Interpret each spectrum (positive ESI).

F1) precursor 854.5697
184.0741 ... 100 (C5H15NO4P+),
86.0966 ... 19 (C5H12N+),
146.9824 ... 11,
185.0775 ... 6,
125.0004 ... 5 (C2H6O4P+),
60.0813 ... 3,
104.1072 ... 2,
95.0857 ... 1,
120.1024 ... 1,
671.5026 ... 1,
81.0701 ... 1,
71.0734 ... 1,
93.0701 ... 1
Interpretation: Lipid PC 42:10 (C50H80NO8P, [M+H]+); chains and positions are not fixed. RT 7.2 min.

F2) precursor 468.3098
184.0740 ... 100 (C5H15NO4P+),
104.1072 ... 86 (C5H14NO+),
86.0966 ... 18 (C5H12N+),
468.3090 ... 11 (precursor),
125.0003 ... 6 (C2H6O4P+),
185.0774 ... 5,
60.0813 ... 5 (C3H10N+),
450.2984 ... 5 (C22H45NO6P+ loss of H2O),
105.1106 ... 5,
285.2428 ... 3,
451.3022 ... 1,
258.1104 ... 1
Interpretation: Fragments are those of a lysophosphatidylcholine. Mass fits LPC 14:0, C22H46NO7P, as [M+H]+. RT 4.9 min.

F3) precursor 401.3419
401.3420 ... 100 (precursor),
383.3315 ... 83 (C27H43O+ loss of H2O),
177.1279 ... 74 (C12H17O+),
97.0650 ... 66 (C6H9O+),
184.0740 ... 45,
85.0286 ... 36,
95.0857 ... 29 (C7H11+),
81.0702 ... 26 (C6H9+),
109.1016 ... 25 (C8H13+),
149.0966 ... 24 (C10H13O+),
384.3347 ... 21,
71.0860 ... 12 (C5H11+),
83.0858 ... 11 (C6H11+),
57.0704 ... 11
Interpretation: C27H44O2, [M+H]+: 7-alpha-hydroxy-4-cholesten-3-one or an isomer (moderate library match). CC(C)CCCC(C)C1CCC2C3C(O)CC4=CC(=O)CCC4(C)C3CCC12C. Belongs to Lipids and lipid-like molecules / Steroids and steroid derivatives. RT 5.9 min.

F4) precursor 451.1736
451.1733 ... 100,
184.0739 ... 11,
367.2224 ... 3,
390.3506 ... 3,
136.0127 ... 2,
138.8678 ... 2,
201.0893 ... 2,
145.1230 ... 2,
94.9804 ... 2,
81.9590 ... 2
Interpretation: Not annotated. RT 4.3 min.

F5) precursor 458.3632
458.3636 ... 100 (precursor),
95.0858 ... 24 (C7H11+),
81.0701 ... 15 (C6H9+),
109.1017 ... 12 (C8H13+),
442.3684 ... 12,
83.0857 ... 11 (C6H11+),
159.1173 ... 11 (C12H15+),
131.0859 ... 10 (C10H11+),
145.1018 ... 10 (C11H13+),
133.1017 ... 10 (C10H13+),
121.1017 ... 10 (C9H13+),
97.1014 ... 9 (C7H13+),
147.1173 ... 9 (C11H15+),
93.0700 ... 8 (C7H9+)
Interpretation: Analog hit: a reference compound | CC(C)CCCC(C)C1CCC2C3CC=C4CC(NC(CO)C(=O)O)CCC4(C)C3CCC12C | [M+H]+ | delta -16.0313 | -CH4. Ion C29H48NO3+, neutral C29H47NO3. The link is tentative. RT 7.3 min.

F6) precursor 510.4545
85.0286 ... 100 (C4H5O2+),
510.4539 ... 28 (precursor),
104.1072 ... 14 (C5H14NO+),
60.0813 ... 11 (C3H10N+),
86.0320 ... 4,
144.1024 ... 4,
184.0741 ... 3,
57.0704 ... 3,
71.0859 ... 2,
95.0857 ... 2,
69.0703 ... 1,
85.1015 ... 1
Interpretation: Composition C31H60NO4+; not identified further. Class: Fatty Acyls. RT 6.0 min.

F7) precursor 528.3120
104.1072 ... 100 (C5H14NO+),
184.0741 ... 31 (C5H15NO4P+),
86.0966 ... 26 (C5H12N+),
387.2892 ... 10 (C25H39O3+ loss of C2H8NO4P),
105.1108 ... 8,
81.0701 ... 7 (C6H9+),
93.0702 ... 7 (C7H9+),
95.0857 ... 6 (C7H11+),
62.0605 ... 6 (C2H8NO+),
125.0004 ... 6 (C2H6O4P+),
79.0545 ... 4 (C6H7+),
119.0859 ... 4 (C9H11+),
67.0546 ... 4 (C5H7+),
240.1000 ... 4
Interpretation: Precursor ion composition C27H47NO7P+; no structure assigned. RT 5.1 min.

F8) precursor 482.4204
85.0287 ... 100 (C4H5O2+),
482.4208 ... 30 (precursor),
60.0813 ... 12 (C3H10N+),
89.0600 ... 4,
86.0320 ... 4,
57.0704 ... 4,
104.1073 ... 3,
184.0748 ... 3,
83.0858 ... 2,
144.1024 ... 2,
81.0702 ... 2,
71.0859 ... 2,
97.1015 ... 1,
341.3047 ... 1
Interpretation: Composition C29H56NO4+; not identified further. Class: Fatty Acyls. RT 5.7 min.

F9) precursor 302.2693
302.2694 ... 100 (precursor),
116.0710 ... 64 (C5H10NO2+ loss of C12H26O),
256.2638 ... 27 (C16H34NO+ loss of CH2O2),
102.0552 ... 24 (C4H8NO2+),
73.0287 ... 13 (C3H5O2+),
57.0704 ... 9 (C4H9+),
71.0859 ... 8 (C5H11+),
88.0758 ... 8 (C4H10NO+),
256.0034 ... 6,
122.0817 ... 5 (C4H12NO3+ loss of C13H24),
74.0604 ... 5 (C3H8NO+),
58.0656 ... 5 (C3H8N+),
56.0500 ... 5 (C3H6N+),
240.0999 ... 4
Interpretation: Composition C17H36NO3+; not identified further. RT 4.7 min.

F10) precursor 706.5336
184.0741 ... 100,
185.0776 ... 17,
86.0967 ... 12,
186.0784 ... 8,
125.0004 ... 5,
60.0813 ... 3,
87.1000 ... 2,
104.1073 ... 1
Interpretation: Unknown. RT 6.8 min.

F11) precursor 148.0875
148.0875 ... 100 (precursor),
67.0296 ... 72 (C3H3N2+ loss of C5H7N),
133.0769 ... 14,
109.0764 ... 13 (C6H9N2+ loss of C2HN),
123.9650 ... 11,
124.9684 ... 11,
108.0559 ... 8 (C5H6N3+ loss of C3H4),
108.0811 ... 6 (C7H10N+ loss of CN2),
107.0608 ... 6 (C6H7N2+ loss of C2H3N),
110.0603 ... 5,
110.0841 ... 3,
121.0763 ... 2,
66.0342 ... 2,
64.9277 ... 2
Interpretation: Composition C8H10N3+; not identified further. RT 7.1 min.

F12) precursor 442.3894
85.0286 ... 100 (C4H5O2+),
442.3896 ... 35 (precursor),
60.0813 ... 13 (C3H10N+),
86.0320 ... 4,
383.3157 ... 4,
144.1022 ... 4,
76.0218 ... 2,
95.0856 ... 2,
71.0859 ... 2,
57.0704 ... 2,
85.1013 ... 1,
86.0967 ... 1,
185.1544 ... 1
Interpretation: acylcarnitine; CAR 19:0; C26H51NO4; [M+H]+. RT 5.5 min.

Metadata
Sample origin: Mus musculus
Instrument: Q Exactive
Preparation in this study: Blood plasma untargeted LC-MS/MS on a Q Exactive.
Sample metadata: material: blood plasma; time: 10 weeks
Dataset: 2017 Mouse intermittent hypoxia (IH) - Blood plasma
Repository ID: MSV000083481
